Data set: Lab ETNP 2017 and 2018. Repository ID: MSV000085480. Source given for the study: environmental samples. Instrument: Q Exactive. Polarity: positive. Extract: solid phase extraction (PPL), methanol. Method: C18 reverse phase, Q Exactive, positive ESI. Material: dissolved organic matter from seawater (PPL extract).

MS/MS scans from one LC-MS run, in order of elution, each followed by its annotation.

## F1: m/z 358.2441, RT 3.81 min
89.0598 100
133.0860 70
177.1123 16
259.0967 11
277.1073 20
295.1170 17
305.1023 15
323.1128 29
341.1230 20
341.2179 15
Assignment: C15H36NO8+; most likely C15H32O8 as [M+NH4]+. No structure assigned. (p = 0.99).
Ranked candidates for C15H32O8 [M+NH4]+: 8% COCCOCCOCCOCCOCCOCCOCCO | 5% OCCCOCCOCCOCCOCCOCCOCCO | 87% not listed
Annotated peaks: 341.2179: C15H33O8+ (loss of NH3) | 177.1123: C8H17O4+ | 133.0860: C6H13O3+ | 89.0598: C4H9O2+

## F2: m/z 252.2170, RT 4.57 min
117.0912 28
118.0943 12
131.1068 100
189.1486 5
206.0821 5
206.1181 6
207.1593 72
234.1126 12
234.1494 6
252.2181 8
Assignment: C12H30NO4+; most likely C12H26O4 as [M+NH4]+. No structure assigned. (p = 0.91).
Annotated peaks: 252.2181: precursor | 207.1593: C10H23O4+ (loss of C2H7N) | 189.1486: C10H21O3+ (loss of C2H9NO) | 131.1068: C7H15O2+ | 117.0912: C6H13O2+

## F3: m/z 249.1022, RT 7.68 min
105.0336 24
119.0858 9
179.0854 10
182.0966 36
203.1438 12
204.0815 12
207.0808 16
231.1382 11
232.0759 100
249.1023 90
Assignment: C16H13N2O+; most likely C16H12N2O as [M+H]+. No structure assigned. (p = 0.93).
Ranked candidates for C16H12N2O [M+H]+: 51% 2-cyano-3,3-diphenylprop-2-enamide, N#CC(C(N)=O)=C(c1ccccc1)c1ccccc1 | 3% 5-imino-3,4-diphenylpyrrol-2-one, N=C1NC(=O)C(c2ccccc2)=C1c1ccccc1 | 46% not listed
Annotated peaks: 249.1023: precursor | 232.0759: C16H10NO+ (loss of NH3) | 207.0808: C15H11O+ (loss of CH2N2) | 204.0815: C15H10N+ (loss of CH3NO) | 182.0966: C13H12N+ (loss of C3HNO) | 179.0854: C14H11+ (loss of C2H2N2O) | 105.0336: C7H5O+

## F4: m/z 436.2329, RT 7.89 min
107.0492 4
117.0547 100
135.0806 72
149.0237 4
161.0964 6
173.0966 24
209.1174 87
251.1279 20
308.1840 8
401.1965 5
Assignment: C23H34NO7+; most likely C23H30O7 as [M+NH4]+. No structure assigned. (p = 0.98).
Ranked candidates for C23H30O7 [M+NH4]+: 20% CC(=O)OCC(O)COc1ccc(C(C)(C)c2ccc(OCC(O)CO)cc2)cc1 (in silico) | 4% CC(=O)OC(CO)COc1ccc(C(C)(C)c2ccc(OCC(O)CO)cc2)cc1 (in silico) | 76% not listed
Annotated peaks: 401.1965: C23H29O6+ (loss of H2O + NH3) | 251.1279: C14H19O4+ | 209.1174: C12H17O3+ | 173.0966: C12H13O+ | 161.0964: C11H13O+ | 149.0237: C8H5O3+ | 135.0806: C9H11O+ | 117.0547: C5H9O3+ | 107.0492: C7H7O+

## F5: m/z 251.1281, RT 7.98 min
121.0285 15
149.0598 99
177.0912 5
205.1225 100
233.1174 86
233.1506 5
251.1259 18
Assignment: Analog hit: Terrecyclic Acid | C=C1C(=O)CC2C3CCC(C(=O)O)C12CC3(C)C | [M+H]+ | delta +1.9793 | +O -CH2. (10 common, 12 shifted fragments) That gives C14H18O4 ([M+H]+). The formula is firmer than the structure.
Annotated peaks: 251.1259: precursor | 233.1174: C14H17O3+ (loss of H2O) | 205.1225: C13H17O2+ (loss of CH2O2) | 177.0912: C11H13O2+ (loss of C3H6O2) | 149.0598: C9H9O2+

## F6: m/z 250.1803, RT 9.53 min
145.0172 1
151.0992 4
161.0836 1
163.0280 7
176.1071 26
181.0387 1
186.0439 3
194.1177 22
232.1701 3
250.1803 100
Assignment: C15H24NO2+; most likely C15H23NO2 as [M+H]+. No structure assigned. (p = 0.81).
Annotated peaks: 250.1803: precursor | 232.1701: C15H22NO+ (loss of H2O) | 194.1177: C11H16NO2+ (loss of C4H8) | 176.1071: C11H14NO+ (loss of C4H10O) | 151.0992: C9H13NO+•

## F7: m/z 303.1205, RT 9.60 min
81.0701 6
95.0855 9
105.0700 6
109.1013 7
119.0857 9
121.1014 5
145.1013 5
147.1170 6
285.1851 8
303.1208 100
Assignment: C15H20NaO5+; most likely C15H20O5 as [M+Na]+. No structure assigned. (p = 0.91).
Ranked candidates for C15H20O5 [M+Na]+: 4% Phaseic acid, CC(C=CC1(O)C2(C)COC1(C)CC(=O)C2)=CC(=O)O | 3% CC(C)C1C2OC(=O)C1C1CCC3(C)C(=O)OC13C2O | 3% Asperaculin A, CC1(C)CC2(C)COC(=O)C3OC(=O)C4(O)CCC1C324 | 90% not listed
Annotated peaks: 303.1208: precursor | 147.1170: C11H15+ | 145.1013: C11H13+ | 121.1014: C9H13+ | 119.0857: C9H11+ | 109.1013: C8H13+ | 105.0700: C8H9+ | 95.0855: C7H11+ | 81.0701: C6H9+

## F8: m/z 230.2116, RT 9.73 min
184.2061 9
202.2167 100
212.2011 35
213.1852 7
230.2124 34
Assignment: C13H28NO2+; most likely C13H27NO2 as [M+H]+. No structure assigned. (p = 0.98).
Annotated peaks: 230.2124: precursor | 213.1852: C13H25O2+ (loss of NH3) | 212.2011: C13H26NO+ (loss of H2O) | 202.2167: C12H28NO+ (loss of CO) | 184.2061: C12H26N+ (loss of CH2O2)
